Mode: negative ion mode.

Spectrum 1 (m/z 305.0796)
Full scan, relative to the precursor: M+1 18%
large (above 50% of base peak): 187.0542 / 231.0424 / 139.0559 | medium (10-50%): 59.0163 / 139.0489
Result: Unknown. RT 2.8 min. CE 30.

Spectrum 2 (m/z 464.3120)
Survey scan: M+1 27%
large (above 50% of base peak): 464.3127 [precursor] | medium (10-50%): 196.0366 [C5H11NO5P-] | small (below 10%): 267.2693 [C18H35O-] / 140.0107 [C2H7NO4P-] / 403.2552 / 78.9596 [O3P-]
Result: Ion formula C23H47NO6P-; adduct and structure open. Likely class: Glycerophospholipids. RT 2.8 min. CE 30.

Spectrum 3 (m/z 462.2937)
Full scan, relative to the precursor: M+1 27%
large (above 50% of base peak): 462.2980 [precursor] | medium (10-50%): 196.0359 [C5H11NO5P-] | small (below 10%): 265.2512 [C18H33O-] / 140.0088 / 401.2532 / 303.9695 / 248.9763 / 152.9977 / 78.9585 [O3P-] / 401.2325 / 195.9705 / 193.9744 / 87.9737
Result: Ion formula C23H45NO6P-; adduct and structure open. Likely class: Glycerophospholipids. RT 2.8 min. CE 30.

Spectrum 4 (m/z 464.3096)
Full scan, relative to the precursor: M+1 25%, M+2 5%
large (above 50% of base peak): 464.3119 [precursor] | medium (10-50%): 196.0366 [C5H11NO5P-] | small (below 10%): 267.2679 [C18H35O-] / 140.0106 [C2H7NO4P-] / 403.2589 [C21H40O5P- (loss of C2H7NO)] / 78.9583 [O3P-]
Result: Ion formula C23H47NO6P-; adduct and structure open. Likely class: Glycerophospholipids. RT 3.0 min. CE 30.

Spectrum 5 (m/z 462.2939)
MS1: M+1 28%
large (above 50% of base peak): 462.2952 [precursor] | medium (10-50%): 196.0365 [C5H11NO5P-] | small (below 10%): 265.2505 [C18H33O-] / 140.0106 [C2H7NO4P-] / 401.2422 [C21H38O5P- (loss of C2H7NO)] / 78.9586 [O3P-]
Result: Ion formula C23H45NO6P-; adduct and structure open. Likely class: Glycerophospholipids. RT 3.0 min. CE 30.

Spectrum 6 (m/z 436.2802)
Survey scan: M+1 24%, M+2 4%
large (above 50% of base peak): 436.2821 [precursor] | medium (10-50%): 196.0372 [C5H11NO5P-] / 239.2377 [C16H31O-] / 140.0115 [C2H7NO4P-] | small (below 10%): 375.2274 [C19H36O5P- (loss of C2H7NO)] / 78.9588 [O3P-]
Result: Ion formula C21H43NO6P-; adduct and structure open. Likely class: Glycerophospholipids. RT 3.0 min. CE 30.

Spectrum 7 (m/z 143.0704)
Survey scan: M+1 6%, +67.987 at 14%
large (above 50% of base peak): 71.0493 [C4H7O- (loss of C3H4O2)] | medium (10-50%): 59.0110 / 55.0184 [C3H3O- (loss of C4H8O2)] | small (below 10%): 43.0203 [C2H3O-]
Result: Ion formula C7H11O3-; adduct and structure open. RT 3.1 min. CE 30.

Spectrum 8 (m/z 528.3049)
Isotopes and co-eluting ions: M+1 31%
large (above 50% of base peak): 331.2610 [C22H35O2-] | medium (10-50%): 528.3018 / 283.2661 [C18H35O2-] | small (below 10%): 480.3107 / 467.3280
Result: lysophosphatidylethanolamine; LPE 22:4; C27H48NO7P; [M-H]-. Double-bond position and branching are not determined. RT 3.1 min. CE 30.

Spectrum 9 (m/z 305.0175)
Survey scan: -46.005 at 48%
large (above 50% of base peak): 59.0150 [C2H3O2-] / 201.0112 / 156.9765 / 122.0715
Result: Ion formula C7H13O11S-; adduct and structure open. This ion alone may not settle the call. RT 3.3 min. CE 30.

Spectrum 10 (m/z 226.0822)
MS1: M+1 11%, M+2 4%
large (above 50% of base peak): 61.9894 | medium (10-50%): 135.0606 / 66.0353 [C4H4N-] / 41.9978 [CNO-] / 125.0256 [C6H5O3-] / 93.0468 [C5H5N2-]
Result: Ion formula C9H12N3O4-; adduct and structure open. RT 3.3 min. CE 30.

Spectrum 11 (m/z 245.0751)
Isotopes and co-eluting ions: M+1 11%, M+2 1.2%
large (above 50% of base peak): 41.9986 [CNO-] | small (below 10%): 43.0202 [C2H3O-] / 45.0343 [C2H5O-] / 127.0514 [C5H7N2O2-] / 128.0335 [C5H6NO3-] / 127.0461 / 153.0265 / 128.0413
Result: Ion C9H13N2O6-, likely [M-H]- of C9H14N2O6; structure open. Likely class: Carboxylic acids and derivatives. RT 3.3 min. CE 30.
Possible structures for C9H14N2O6 [M-H]- (probability): CCOC(=O)C(=O)NC(CCC(N)=O)C(=O)O (in silico): 19%; other: 81%

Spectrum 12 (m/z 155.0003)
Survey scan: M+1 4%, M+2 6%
large (above 50% of base peak): 79.9579 | medium (10-50%): 59.0145 [C2H3O2- (loss of CH4O3S)] / 94.9810 [CH3O3S- (loss of C2H4O2)] | small (below 10%): 136.9964 / 155.0022 [precursor]
Result: Ion formula C3H7O5S-; adduct and structure open. Likely class: Organic sulfonic acids and derivatives. RT 3.4 min. CE 30.

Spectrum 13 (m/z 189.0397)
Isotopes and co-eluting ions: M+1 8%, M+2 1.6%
large (above 50% of base peak): 99.0080 [C4H3O3- (loss of C3H6O3)] | medium (10-50%): 86.0015 / 129.0175 [C5H5O4- (loss of C2H4O2)] | small (below 10%): 113.9944 / 97.9996 / 58.0068 / 73.0283 [C3H5O2-] / 68.9981 [C3HO2-] / 71.0133 [C3H3O2-] / 96.9917 [C4HO3- (loss of C3H8O3)] / 70.0054 / 101.0244 [C4H5O3- (loss of C3H4O3)] / 41.0051
Result: Ion formula C7H9O6-; adduct and structure open. RT 3.6 min. CE 30.

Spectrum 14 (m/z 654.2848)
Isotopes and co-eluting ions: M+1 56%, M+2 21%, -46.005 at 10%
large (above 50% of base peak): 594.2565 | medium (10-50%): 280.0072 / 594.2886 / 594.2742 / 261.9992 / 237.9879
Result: No annotation. RT 3.8 min. CE 30.

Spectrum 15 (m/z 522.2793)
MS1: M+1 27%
large (above 50% of base peak): 435.2487 [C21H40O7P- (loss of C3H5NO2)] / 152.9959 [C3H6O5P-] | small (below 10%): 171.0098
Result: [M-H]- of LPS 18:1, C24H46NO9P. RT 3.8 min. CE 30.

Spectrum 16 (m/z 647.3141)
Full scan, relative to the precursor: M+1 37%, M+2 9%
large (above 50% of base peak): 647.3159 [precursor] | small (below 10%): 331.2641 [C22H35O2-] / 467.2483 / 241.0101 [C6H10O8P-] / 152.9928 / 315.0391
Result: Ion formula C31H52O12P-; adduct and structure open. Likely class: Glycerophospholipids. RT 3.8 min. CE 30.

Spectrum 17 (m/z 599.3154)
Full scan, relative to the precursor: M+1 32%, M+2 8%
large (above 50% of base peak): 599.3160 [precursor] | small (below 10%): 283.2597 / 241.0100 [C6H10O8P-] / 152.9925 / 315.0450 / 419.2622 [C21H39O8-] / 597.4001 / 419.2390
Result: Level 3: LPI 18:0 | C27H53O12P | [M-H]-. RT 3.9 min. CE 30.

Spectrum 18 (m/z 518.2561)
large (above 50% of base peak): 488.2502 [C24H34N5O6- (loss of CH2O)] | medium (10-50%): 488.2726 / 228.1002 / 171.0766 [C7H11N2O3-] / 186.1256 [C8H16N3O2-] | small (below 10%): 456.2690 / 201.0844 / 114.0599 / 257.1294 [C15H17N2O2-] / 243.1134 [C14H15N2O2-]
Result: Ion C25H36N5O7-, likely [M-H]- of C25H37N5O7; structure open. Likely class: Polypeptides. RT 4.3 min. CE 30.

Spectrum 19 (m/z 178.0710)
large (above 50% of base peak): 60.9934 [CHO3-] | medium (10-50%): 59.0136 [C2H3O2-] / 58.0060 | small (below 10%): 61.0183
Result: Ion formula C6H12NO5-; adduct and structure open. RT 4.4 min. CE 30.

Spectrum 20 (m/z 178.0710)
large (above 50% of base peak): 60.9937 [CHO3-] | medium (10-50%): 59.0150 [C2H3O2-] | small (below 10%): 61.0186 / 58.0059
Result: Ion formula C6H12NO5-; adduct and structure open. RT 4.4 min. CE 30.

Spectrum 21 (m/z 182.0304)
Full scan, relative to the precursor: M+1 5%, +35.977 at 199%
large (above 50% of base peak): 41.9993 [CNO-] | medium (10-50%): 69.0094 [C2HN2O-] / 68.0292 / 111.0308 | small (below 10%): 84.0222
Result: Ion C5H4N5O3-, likely [M-H]- of C5H5N5O3; structure open. RT 4.5 min. CE 30.
Possible structures for C5H5N5O3 [M-H]- (probability): Spiroiminodihydantoin, NC1=NC2(NC(=O)NC2=O)C(=O)N1: 22%; 5-amino-3,7-dihydropurine-2,6,8-trione, NC12NC(=O)N=C1NC(=O)NC2=O: 12%; 2-amino-4-hydroxy-1,9-dihydropurine-6,8-dione, NC1=NC2(O)NC(=O)N=C2C(=O)N1: 5%; other: 61%

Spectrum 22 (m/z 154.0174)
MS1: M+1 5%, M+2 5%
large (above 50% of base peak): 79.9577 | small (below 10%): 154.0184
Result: Ion C3H8NO4S-, likely [M-H]- of C3H9NO4S; structure open. RT 4.7 min. CE 30.

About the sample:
Instrument: ABI Sciex 6600 TripleTOF
Preparation in this study: Frozen holobiont ground, extracted with methanol/acetonitrile/water (2:2:1), dried, reconstituted in acetonitrile/water; HILIC (BEH Amide) LC-MS/MS on TripleTOF 6600, IDA, positive and negative modes.
This injection: method: HILIC, negative mode; run type: pooled QC; sample source: holobiont; chromatography: HILIC; ACQUITY UPLC BEH Amide (100 x 2.1mm,1.7um); material: Holobiont
Project: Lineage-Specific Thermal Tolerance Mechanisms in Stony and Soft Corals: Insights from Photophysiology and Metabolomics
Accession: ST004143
